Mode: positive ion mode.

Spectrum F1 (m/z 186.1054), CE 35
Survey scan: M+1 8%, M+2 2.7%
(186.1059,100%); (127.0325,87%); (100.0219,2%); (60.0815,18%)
Ion formula C8H16N3S+; adduct and structure open. Confidence 1.00. Observed at 7.2 min.
Peak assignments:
186.1059 C8H16N3S+ precursor
127.0325 C5H7N2S+
60.0815 C3H10N+

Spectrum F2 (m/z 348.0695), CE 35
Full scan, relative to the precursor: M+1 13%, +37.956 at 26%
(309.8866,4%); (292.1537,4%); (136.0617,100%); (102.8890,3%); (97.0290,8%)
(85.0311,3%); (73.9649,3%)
adenosine 5'-monophosphate, Nc1ncnc2c1ncn2C1OC(COP(=O)(O)O)C(O)C1O or a close isomer (C10H14N5O7P, [M+H]+). Class: Purine nucleotides. Confidence 0.92. Observed at 7.4 min.
Candidates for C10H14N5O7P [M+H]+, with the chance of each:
adenosine 5'-monophosphate, Nc1ncnc2c1ncn2C1OC(COP(=O)(O)O)C(O)C1O (39%)
2'-Adenylic acid, Nc1ncnc2c1ncn2C1OC(CO)C(O)C1OP(=O)(O)O (5%)
3'-AMP, Nc1ncnc2c1ncn2C1OC(CO)C(OP(=O)(O)O)C1O (4%)
7-(5-O-phosphono-ribofuranosyl)-7H-purin-2-amine, N=c1nc2ncn(C3OC(COP(=O)(O)O)C(O)C3O)c2c[nH]1 (3%)
none of these (49%)
Peak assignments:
136.0617 C5H6N5+
97.0290 C5H5O2+

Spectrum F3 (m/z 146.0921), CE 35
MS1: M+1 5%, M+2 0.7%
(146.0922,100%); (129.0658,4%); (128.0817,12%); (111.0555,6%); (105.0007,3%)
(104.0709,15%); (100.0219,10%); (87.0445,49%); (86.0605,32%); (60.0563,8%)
Likely formula C5H11N3O2 ([M+H]+, ion C5H12N3O2+). Class: Carboxylic acids and derivatives. Confidence 1.00. Observed at 7.5 min.
Candidates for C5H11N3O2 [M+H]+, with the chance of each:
4-guanidinobutanoic acid, NC(N)=NCCCC(=O)O (30%)
4-(hydrazinylmethylideneamino)butanoic acid, NN=CNCCCC(=O)O (30%)
none of these (40%)
Peak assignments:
146.0922 C5H12N3O2+ precursor
129.0658 C5H9N2O2+
128.0817 C5H10N3O+
111.0555 C5H7N2O+
104.0709 C4H10NO2+
87.0445 C4H7O2+
86.0605 C4H8NO+

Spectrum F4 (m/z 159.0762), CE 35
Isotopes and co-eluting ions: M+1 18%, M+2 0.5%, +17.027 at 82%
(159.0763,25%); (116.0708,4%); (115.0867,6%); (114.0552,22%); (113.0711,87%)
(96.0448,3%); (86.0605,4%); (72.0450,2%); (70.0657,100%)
Likely formula C6H10N2O3 ([M+H]+, ion C6H11N2O3+). Class: Carboxylic acids and derivatives. Confidence 0.86. Observed at 7.8 min.
Candidates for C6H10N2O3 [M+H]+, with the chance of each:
NC(CCCN=C=O)C(=O)O (in silico) (9%)
2-oxo-1,3-diazepane-4-carboxylic acid, O=C1NCCCC(C(=O)O)N1 (7%)
none of these (84%)
Peak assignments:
159.0763 C6H11N2O3+ precursor
115.0867 C5H11N2O+
114.0552 C5H8NO2+
113.0711 C5H9N2O+
70.0657 C4H8N+

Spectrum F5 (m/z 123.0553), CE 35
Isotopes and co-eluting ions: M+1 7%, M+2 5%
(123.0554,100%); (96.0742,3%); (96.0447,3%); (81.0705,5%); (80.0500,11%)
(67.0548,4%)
Likely formula C6H6N2O ([M+H]+, ion C6H7N2O+). Confidence 0.93. Observed at 8.1 min.
Candidates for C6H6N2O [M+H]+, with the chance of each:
Nicotinamide, NC(=O)c1cccnc1 (30%)
Isonicotinamide, NC(=O)c1ccncc1 (30%)
none of these (40%)
Peak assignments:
123.0554 C6H7N2O+ precursor
96.0447 C5H6NO+
80.0500 C5H6N+
67.0548 C5H7+

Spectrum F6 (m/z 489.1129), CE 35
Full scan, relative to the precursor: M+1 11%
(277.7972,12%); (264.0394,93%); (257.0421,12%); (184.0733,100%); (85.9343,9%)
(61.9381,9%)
Ion formula C14H27N4O11P2+; adduct and structure open. Class: Pyrimidine nucleotides. Confidence 0.99. Observed at 8.1 min.
Peak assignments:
184.0733 C5H15NO4P+

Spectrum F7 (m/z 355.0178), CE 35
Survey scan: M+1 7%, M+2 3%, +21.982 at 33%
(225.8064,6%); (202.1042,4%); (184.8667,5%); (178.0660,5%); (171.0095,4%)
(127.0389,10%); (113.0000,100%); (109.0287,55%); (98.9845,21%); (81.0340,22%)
Likely formula C7H16O12P2 ([M+H]+, ion C7H17O12P2+). Confidence 0.98. Observed at 10.1 min.
Candidates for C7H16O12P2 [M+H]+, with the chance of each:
COP(=O)(O)OC1C(O)C(O)C(O)C(O)C1OP(=O)(O)O (in silico) (11%)
COP(=O)(O)OC1C(O)C(O)C(OP(=O)(O)O)C(O)C1O (in silico) (5%)
COP(=O)(O)OC1C(O)C(O)C(O)C(OP(=O)(O)O)C1O (in silico) (5%)
none of these (79%)
Peak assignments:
127.0389 C6H7O3+
113.0000 CH6O4P+
109.0287 C6H5O2+
98.9845 H4O4P+
81.0340 C5H5O+

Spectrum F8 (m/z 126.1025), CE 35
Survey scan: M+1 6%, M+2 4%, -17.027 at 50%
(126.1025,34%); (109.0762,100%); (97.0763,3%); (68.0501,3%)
Likely formula C6H11N3 ([M+H]+, ion C6H12N3+). Class: Organonitrogen compounds. Confidence 1.00. Observed at 10.8 min.
Peak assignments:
126.1025 C6H12N3+ precursor
109.0762 C6H9N2+

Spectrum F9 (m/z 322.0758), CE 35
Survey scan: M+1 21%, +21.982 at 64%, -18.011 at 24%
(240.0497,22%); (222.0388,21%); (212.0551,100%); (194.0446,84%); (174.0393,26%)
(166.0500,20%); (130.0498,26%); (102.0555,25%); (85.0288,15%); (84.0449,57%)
Likely formula C11H15NO10 ([M+H]+, ion C11H16NO10+). Class: Carboxylic acids and derivatives. Confidence 1.00. Observed at 12.8 min.
Candidates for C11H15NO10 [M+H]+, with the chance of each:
O=C(O)CCC(NC(=O)CC(O)(CC(=O)O)C(=O)O)C(=O)O (30%)
O=C(O)CCC(NC(=O)C(O)(CC(=O)O)CC(=O)O)C(=O)O (23%)
NC(CCC(=O)O)C(=O)OC(CC(=O)O)(CC(=O)O)C(=O)O (5%)
none of these (42%)
Peak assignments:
240.0497 C10H10NO6+
222.0388 C10H8NO5+
212.0551 C9H10NO5+
194.0446 C9H8NO4+
174.0393 C6H8NO5+
166.0500 C8H8NO3+
130.0498 C5H8NO3+
102.0555 C4H8NO2+
85.0288 C4H5O2+
84.0449 C4H6NO+

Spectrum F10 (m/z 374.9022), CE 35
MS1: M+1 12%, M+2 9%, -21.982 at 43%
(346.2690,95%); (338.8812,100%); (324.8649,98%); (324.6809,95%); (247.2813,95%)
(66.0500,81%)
Unknown. Observed at 17.4 min.

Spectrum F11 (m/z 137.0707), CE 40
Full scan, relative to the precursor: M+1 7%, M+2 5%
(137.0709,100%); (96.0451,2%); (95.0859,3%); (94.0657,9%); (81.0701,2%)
Ion formula C7H9N2O+; adduct and structure open. Confidence 1.00. Observed at 18.8 min.
Peak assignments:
137.0709 C7H9N2O+ precursor
96.0451 C5H6NO+
94.0657 C6H8N+
81.0701 C6H9+

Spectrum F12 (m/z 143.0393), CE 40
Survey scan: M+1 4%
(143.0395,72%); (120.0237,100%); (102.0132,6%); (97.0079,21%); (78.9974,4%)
No confident match or formula. Observed at 19.1 min.

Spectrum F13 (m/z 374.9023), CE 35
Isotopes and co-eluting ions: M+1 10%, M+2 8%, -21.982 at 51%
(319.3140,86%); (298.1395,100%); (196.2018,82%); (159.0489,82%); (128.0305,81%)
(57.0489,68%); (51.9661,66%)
Unassigned. Observed at 20.3 min.

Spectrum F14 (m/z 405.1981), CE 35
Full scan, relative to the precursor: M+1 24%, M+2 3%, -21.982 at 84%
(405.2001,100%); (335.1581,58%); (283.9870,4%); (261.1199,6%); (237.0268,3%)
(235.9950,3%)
No confident match or formula. Observed at 23.1 min.

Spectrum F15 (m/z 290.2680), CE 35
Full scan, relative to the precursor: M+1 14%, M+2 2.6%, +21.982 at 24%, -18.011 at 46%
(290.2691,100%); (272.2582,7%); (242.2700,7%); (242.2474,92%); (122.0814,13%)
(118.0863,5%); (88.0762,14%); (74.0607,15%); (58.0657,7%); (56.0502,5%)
Likely formula C16H35NO3 ([M+H]+, ion C16H36NO3+). Confidence 0.89. Observed at 23.1 min.
Candidates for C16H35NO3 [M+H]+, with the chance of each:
N,N-bis(2-hydroxyethyl)dodecan-1-amine oxide, CCCCCCCCCCCC[N+]([O-])(CCO)CCO (49%)
none of these (51%)
Peak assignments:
290.2691 C16H36NO3+ precursor
272.2582 C16H34NO2+
242.2474 C15H32NO+
122.0814 C4H12NO3+
118.0863 C5H12NO2+
88.0762 C4H10NO+
74.0607 C3H8NO+
58.0657 C3H8N+
56.0502 C3H6N+

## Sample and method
Sample origin: Mus musculus
Mass spectrometer: Thermo Q Exactive Orbitrap
Study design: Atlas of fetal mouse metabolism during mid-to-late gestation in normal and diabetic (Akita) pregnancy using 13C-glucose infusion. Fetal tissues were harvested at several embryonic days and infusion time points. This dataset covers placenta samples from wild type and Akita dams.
Genotype: wild type
Material: placenta
Method: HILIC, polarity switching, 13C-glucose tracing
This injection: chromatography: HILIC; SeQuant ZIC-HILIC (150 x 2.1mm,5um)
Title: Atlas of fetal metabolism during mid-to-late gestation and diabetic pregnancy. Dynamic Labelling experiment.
